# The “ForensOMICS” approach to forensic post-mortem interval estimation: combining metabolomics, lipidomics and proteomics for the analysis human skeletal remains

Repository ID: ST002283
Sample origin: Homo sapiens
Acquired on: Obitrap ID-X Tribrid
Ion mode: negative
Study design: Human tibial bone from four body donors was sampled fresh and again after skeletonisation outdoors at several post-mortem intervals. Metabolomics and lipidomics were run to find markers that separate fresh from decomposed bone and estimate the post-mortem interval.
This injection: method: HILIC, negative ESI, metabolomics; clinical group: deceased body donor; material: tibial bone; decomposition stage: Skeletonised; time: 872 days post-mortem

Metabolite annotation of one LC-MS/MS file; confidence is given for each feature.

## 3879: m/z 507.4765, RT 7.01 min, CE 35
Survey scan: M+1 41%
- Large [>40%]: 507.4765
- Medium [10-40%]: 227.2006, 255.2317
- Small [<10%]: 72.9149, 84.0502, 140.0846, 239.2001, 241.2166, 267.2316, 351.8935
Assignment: Ion formula probably C33H63O3-. (p = 0.65).
Candidates for C33H64O3 [M-H]-, with the chance of each: 1-oxoheptadecan-2-yl hexadecanoate, CCCCCCCCCCCCCCCC(=O)OC(C=O)CCCCCCCCCCCCCCC (10%); other (90%)

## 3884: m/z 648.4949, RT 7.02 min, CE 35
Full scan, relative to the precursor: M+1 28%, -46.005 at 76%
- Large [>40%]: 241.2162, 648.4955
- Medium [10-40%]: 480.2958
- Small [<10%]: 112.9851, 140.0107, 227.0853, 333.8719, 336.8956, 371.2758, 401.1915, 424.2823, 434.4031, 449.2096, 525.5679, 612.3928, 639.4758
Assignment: Ion formula C35H71NO7P-; adduct and structure open. (p = 0.99)

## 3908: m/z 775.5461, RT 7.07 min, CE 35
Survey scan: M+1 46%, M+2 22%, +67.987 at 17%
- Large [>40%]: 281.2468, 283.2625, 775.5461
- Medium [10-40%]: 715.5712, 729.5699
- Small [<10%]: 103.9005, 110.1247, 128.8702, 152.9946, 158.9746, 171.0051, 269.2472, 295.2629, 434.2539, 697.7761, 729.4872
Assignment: PG 18:0_18:1, C42H81O10P, [M-H]-; phosphatidylglycerol (or its isomer BMP) by its class-specific fragments.
